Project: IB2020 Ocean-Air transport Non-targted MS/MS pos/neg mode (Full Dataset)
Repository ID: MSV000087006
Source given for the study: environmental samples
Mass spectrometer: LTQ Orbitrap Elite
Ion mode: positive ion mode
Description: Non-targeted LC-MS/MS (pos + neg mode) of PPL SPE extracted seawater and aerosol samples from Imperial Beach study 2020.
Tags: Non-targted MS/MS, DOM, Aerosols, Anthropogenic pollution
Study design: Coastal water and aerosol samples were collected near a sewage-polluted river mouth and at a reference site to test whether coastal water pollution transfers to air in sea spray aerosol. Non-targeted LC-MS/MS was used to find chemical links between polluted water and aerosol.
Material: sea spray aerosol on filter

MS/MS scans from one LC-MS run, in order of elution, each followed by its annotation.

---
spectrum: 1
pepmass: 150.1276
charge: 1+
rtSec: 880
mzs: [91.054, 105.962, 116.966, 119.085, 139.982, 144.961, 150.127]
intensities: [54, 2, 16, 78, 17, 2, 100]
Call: Ion formula C10H16N+; adduct and structure open. Class: Benzene and substituted derivatives.
Peak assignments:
- 91.054 C7H7+
- 119.085 C9H11+
- 150.127 C10H16N+ precursor

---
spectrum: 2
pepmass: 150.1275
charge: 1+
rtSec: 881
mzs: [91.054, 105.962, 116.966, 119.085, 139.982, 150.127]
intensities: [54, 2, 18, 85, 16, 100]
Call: Ion formula C10H16N+; adduct and structure open.
Peak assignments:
- 91.054 C7H7+
- 119.085 C9H11+
- 150.127 C10H16N+ precursor

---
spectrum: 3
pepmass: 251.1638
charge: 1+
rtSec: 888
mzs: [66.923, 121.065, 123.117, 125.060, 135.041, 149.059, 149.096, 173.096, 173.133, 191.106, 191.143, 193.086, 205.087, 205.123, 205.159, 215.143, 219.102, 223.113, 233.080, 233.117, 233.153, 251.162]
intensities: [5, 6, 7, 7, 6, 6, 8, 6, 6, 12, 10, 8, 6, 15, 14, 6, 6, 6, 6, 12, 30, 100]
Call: Ion formula C15H23O3+; adduct and structure open.
Peak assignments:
- 121.065 C8H9O+
- 123.117 C9H15+
- 125.060 C7H9O2+
- 149.059 C9H9O2+
- 149.096 C10H13O+
- 173.096 C12H13O+
- 191.106 C12H15O2+
- 191.143 C13H19O+
- 193.086 C11H13O3+
- 215.143 C15H19O+
- 233.153 C15H21O2+
- 251.162 C15H23O3+ precursor
Chance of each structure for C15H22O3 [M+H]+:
- Samboginone, (rel)-, CC1=C2C(=O)C(C(C)C)CC(O)C2(C)C(=O)CC1 0.13
- Dendocarbin A, CC1(C)CCCC2(C)C3C(=CCC12)C(=O)OC3O 0.05
- Eutyperemophilane L, CC(C)=C1CC2(C)C(C)CCC(=O)C2C(O)C1=O 0.04
- none of these 0.78

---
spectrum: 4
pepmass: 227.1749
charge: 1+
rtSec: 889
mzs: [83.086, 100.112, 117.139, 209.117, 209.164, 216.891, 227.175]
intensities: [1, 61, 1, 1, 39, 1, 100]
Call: Ion formula C12H23N2O2+; adduct and structure open.
Peak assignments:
- 100.112 C6H14N+
- 209.164 C12H21N2O+
- 227.175 C12H23N2O2+ precursor

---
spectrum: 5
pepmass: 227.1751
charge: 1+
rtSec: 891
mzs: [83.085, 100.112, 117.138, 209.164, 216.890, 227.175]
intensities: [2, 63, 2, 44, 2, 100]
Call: Ion formula C12H23N2O2+; adduct and structure open.
Peak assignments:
- 100.112 C6H14N+
- 209.164 C12H21N2O+
- 227.175 C12H23N2O2+ precursor

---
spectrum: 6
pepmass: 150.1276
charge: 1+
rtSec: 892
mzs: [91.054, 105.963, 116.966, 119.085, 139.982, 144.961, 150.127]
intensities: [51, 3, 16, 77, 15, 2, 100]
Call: Ion formula C10H16N+; adduct and structure open. Class: Benzene and substituted derivatives.
Peak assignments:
- 91.054 C7H7+
- 119.085 C9H11+
- 150.127 C10H16N+ precursor

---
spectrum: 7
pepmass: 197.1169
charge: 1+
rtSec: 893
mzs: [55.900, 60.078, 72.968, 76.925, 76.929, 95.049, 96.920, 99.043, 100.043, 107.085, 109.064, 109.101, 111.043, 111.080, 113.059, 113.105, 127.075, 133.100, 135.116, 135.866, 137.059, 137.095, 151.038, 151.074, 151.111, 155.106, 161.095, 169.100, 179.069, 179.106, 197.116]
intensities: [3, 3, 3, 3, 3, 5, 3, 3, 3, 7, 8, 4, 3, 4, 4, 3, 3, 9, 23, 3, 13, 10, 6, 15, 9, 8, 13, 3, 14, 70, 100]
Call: Formula C11H16O3, ion [M+H]+. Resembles Loliolide (CC1(C)CC(O)CC2(C)OC(=O)C=C12) but not peak for peak; possibly an isomer.
Peak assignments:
- 95.049 C6H7O+
- 99.043 C5H7O2+
- 107.085 C8H11+
- 109.064 C7H9O+
- 109.101 C8H13+
- 113.059 C6H9O2+
- 133.100 C10H13+
- 135.116 C10H15+
- 137.059 C8H9O2+
- 137.095 C9H13O+
- 151.074 C9H11O2+
- 151.111 C10H15O+
- 161.095 C11H13O+
- 179.106 C11H15O2+
- 197.116 C11H17O3+ precursor

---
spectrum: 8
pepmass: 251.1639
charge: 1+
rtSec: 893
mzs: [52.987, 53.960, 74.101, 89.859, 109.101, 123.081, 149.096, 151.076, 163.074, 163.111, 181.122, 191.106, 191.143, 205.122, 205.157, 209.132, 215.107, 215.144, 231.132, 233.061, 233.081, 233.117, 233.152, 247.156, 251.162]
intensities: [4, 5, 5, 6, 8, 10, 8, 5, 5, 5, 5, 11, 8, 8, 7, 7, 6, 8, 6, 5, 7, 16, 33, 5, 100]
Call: Ion formula C15H23O3+; adduct and structure open.
Peak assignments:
- 109.101 C8H13+
- 149.096 C10H13O+
- 151.076 C9H11O2+
- 163.111 C11H15O+
- 181.122 C11H17O2+
- 191.106 C12H15O2+
- 191.143 C13H19O+
- 205.122 C13H17O2+
- 205.157 C14H21O+
- 233.152 C15H21O2+
- 251.162 C15H23O3+ precursor

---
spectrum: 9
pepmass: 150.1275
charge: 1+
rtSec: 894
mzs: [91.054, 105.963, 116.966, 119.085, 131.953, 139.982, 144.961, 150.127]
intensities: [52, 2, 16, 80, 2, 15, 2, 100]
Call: Ion formula C10H16N+; adduct and structure open. Class: Benzene and substituted derivatives.
Peak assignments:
- 91.054 C7H7+
- 119.085 C9H11+
- 150.127 C10H16N+ precursor

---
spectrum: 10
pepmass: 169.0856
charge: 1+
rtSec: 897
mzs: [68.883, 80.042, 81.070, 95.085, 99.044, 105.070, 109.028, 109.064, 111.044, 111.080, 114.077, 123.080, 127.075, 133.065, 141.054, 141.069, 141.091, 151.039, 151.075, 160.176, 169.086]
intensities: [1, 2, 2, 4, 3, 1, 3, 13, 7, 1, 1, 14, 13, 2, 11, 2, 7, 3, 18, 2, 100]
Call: Likely formula C9H12O3 ([M+H]+, ion C9H13O3+).
Peak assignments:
- 81.070 C6H9+
- 95.085 C7H11+
- 99.044 C5H7O2+
- 105.070 C8H9+
- 109.028 C6H5O2+
- 109.064 C7H9O+
- 111.044 C6H7O2+
- 111.080 C7H11O+
- 123.080 C8H11O+
- 127.075 C7H11O2+
- 133.065 C9H9O+
- 141.054 C7H9O3+
- 141.091 C8H13O2+
- 151.075 C9H11O2+
- 169.086 C9H13O3+ precursor
Chance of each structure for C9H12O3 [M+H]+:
- 3-methyl-2-(3-oxobutyl)-2H-furan-5-one, CC(=O)CCC1OC(=O)C=C1C 0.11
- 3,5-dimethyl-5-(2-oxopropyl)furan-2-one, CC(=O)CC1(C)C=C(C)C(=O)O1 0.04
- 8-oxaspiro[4.5]decane-7,9-dione, O=C1CC2(CCCC2)CC(=O)O1 0.03
- none of these 0.82

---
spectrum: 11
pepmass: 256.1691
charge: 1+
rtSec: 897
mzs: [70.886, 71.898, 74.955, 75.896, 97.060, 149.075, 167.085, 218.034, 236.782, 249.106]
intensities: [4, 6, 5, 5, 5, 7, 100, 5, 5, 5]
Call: Ion formula C17H22NO+; adduct and structure open. Class: Benzene and substituted derivatives.
Peak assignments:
- 167.085 C13H11+

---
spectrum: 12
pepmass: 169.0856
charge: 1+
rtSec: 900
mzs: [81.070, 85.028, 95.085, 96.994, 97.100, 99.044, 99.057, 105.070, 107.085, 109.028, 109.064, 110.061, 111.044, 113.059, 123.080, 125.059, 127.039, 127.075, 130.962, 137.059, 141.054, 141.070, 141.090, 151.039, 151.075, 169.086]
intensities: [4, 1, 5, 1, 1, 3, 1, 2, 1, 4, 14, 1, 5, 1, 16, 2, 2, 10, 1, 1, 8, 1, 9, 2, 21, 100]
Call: Likely formula C9H12O3 ([M+H]+, ion C9H13O3+).
Peak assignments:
- 81.070 C6H9+
- 85.028 C4H5O2+
- 95.085 C7H11+
- 97.100 C7H13+
- 99.044 C5H7O2+
- 105.070 C8H9+
- 107.085 C8H11+
- 109.028 C6H5O2+
- 109.064 C7H9O+
- 111.044 C6H7O2+
- 113.059 C6H9O2+
- 123.080 C8H11O+
- 125.059 C7H9O2+
- 127.039 C6H7O3+
- 127.075 C7H11O2+
- 137.059 C8H9O2+
- 141.054 C7H9O3+
- 141.090 C8H13O2+
- 151.075 C9H11O2+
- 169.086 C9H13O3+ precursor
Chance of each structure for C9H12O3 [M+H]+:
- 3-methyl-2-(3-oxobutyl)-2H-furan-5-one, CC(=O)CCC1OC(=O)C=C1C 0.11
- 3,5-dimethyl-5-(2-oxopropyl)furan-2-one, CC(=O)CC1(C)C=C(C)C(=O)O1 0.04
- 8-oxaspiro[4.5]decane-7,9-dione, O=C1CC2(CCCC2)CC(=O)O1 0.03
- none of these 0.82

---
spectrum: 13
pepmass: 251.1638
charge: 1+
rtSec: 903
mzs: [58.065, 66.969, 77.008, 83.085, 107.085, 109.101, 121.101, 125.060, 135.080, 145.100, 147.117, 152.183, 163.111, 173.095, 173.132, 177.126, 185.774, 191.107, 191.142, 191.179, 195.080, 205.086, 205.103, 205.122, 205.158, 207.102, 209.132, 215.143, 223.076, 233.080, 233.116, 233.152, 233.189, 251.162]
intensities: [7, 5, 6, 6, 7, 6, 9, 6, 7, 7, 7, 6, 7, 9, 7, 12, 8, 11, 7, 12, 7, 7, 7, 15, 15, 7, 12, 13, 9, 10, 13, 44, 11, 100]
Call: Ion formula C15H23O3+; adduct and structure open.
Peak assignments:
- 83.085 C6H11+
- 107.085 C8H11+
- 109.101 C8H13+
- 121.101 C9H13+
- 125.060 C7H9O2+
- 135.080 C9H11O+
- 145.100 C11H13+
- 147.117 C11H15+
- 163.111 C11H15O+
- 173.095 C12H13O+
- 173.132 C13H17+
- 177.126 C12H17O+
- 191.142 C13H19O+
- 205.122 C13H17O2+
- 205.158 C14H21O+
- 233.152 C15H21O2+
- 251.162 C15H23O3+ precursor

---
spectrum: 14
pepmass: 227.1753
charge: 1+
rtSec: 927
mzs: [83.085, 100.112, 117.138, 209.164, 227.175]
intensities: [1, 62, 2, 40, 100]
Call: Ion formula C12H23N2O2+; adduct and structure open.
Peak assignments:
- 100.112 C6H14N+
- 209.164 C12H21N2O+
- 227.175 C12H23N2O2+ precursor
